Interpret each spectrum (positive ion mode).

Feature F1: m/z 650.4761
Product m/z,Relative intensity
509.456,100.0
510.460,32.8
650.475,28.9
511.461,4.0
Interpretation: [M+H]+ of PE 29:0, C34H68NO8P (rule-based lipid annotation). RT 12.3 min.
Peak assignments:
650.475: C34H69NO8P+ (precursor)
509.456: C32H61O4+

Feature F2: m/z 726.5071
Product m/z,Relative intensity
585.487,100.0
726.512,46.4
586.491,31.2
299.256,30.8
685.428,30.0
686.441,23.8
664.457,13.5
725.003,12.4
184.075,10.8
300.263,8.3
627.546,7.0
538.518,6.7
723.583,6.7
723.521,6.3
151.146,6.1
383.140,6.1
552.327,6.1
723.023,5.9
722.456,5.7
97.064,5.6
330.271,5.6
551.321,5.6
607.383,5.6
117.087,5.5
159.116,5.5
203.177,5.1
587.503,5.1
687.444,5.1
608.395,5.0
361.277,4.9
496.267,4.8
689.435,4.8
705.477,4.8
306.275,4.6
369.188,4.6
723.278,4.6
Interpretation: The ion is C40H73NO8P+. Estimated probability 0.96. RT 12.5 min.
Peak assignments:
726.512: C40H73NO8P+ (precursor)
587.503: C38H67O4+
585.487: C38H65O4+
538.518: C34H68NO3+
299.256: C18H35O3+
184.075: C12H10NO+
159.116: C12H15+
97.064: C6H9O+

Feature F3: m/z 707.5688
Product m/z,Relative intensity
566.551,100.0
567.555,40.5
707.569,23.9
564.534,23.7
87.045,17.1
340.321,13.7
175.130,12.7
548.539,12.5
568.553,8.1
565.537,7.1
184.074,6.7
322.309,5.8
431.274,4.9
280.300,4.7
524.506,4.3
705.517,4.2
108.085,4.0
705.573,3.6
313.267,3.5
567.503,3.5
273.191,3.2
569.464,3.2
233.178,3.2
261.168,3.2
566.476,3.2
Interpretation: The ion is C38H80N2O7P+. Estimated probability 0.96. RT 12.3 min.
Peak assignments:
707.569: C38H80N2O7P+ (precursor)
566.551: C36H72NO3+
564.534: C36H70NO3+
548.539: C36H70NO2+
340.321: C21H42NO2+
322.309: C21H40NO+
280.300: C19H38N+
184.074: C12H10NO+

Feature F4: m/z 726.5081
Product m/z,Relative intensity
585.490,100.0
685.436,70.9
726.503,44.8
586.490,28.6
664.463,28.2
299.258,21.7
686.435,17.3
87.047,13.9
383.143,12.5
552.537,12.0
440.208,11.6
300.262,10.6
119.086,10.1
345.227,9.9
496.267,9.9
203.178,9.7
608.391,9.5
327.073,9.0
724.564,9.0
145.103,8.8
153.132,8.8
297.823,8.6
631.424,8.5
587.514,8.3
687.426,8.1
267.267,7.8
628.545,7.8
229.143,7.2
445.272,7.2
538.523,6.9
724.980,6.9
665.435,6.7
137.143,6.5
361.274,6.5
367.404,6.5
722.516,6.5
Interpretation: PE 35:4, C40H72NO8P, [M+H]+; phosphatidylethanolamine by its class-specific fragments. RT 12.5 min.
Peak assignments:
726.503: C40H73NO8P+ (precursor)
445.272: C23H42O6P+
361.274: C23H37O3+
299.258: C18H35O3+
267.267: C18H35O+
229.143: C12H21O4+
203.178: C15H23+

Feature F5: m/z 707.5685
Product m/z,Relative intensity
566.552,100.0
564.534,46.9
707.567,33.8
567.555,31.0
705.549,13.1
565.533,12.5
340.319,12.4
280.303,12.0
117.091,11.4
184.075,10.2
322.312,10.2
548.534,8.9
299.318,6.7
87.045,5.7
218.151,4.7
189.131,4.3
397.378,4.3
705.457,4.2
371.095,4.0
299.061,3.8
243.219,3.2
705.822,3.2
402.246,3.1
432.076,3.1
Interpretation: The ion is C38H80N2O7P+. Estimated probability 0.96. RT 12.3 min.
Peak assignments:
707.567: C38H80N2O7P+ (precursor)
564.534: C36H70NO3+
397.378: C24H49N2O2+
340.319: C21H42NO2+
184.075: C12H10NO+
117.091: C6H13O2+

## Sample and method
Organism: Mus musculus
Acquired on: maXis
Preparation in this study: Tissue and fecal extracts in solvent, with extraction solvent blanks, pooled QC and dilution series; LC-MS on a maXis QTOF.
Title: CalTech murine model autism study
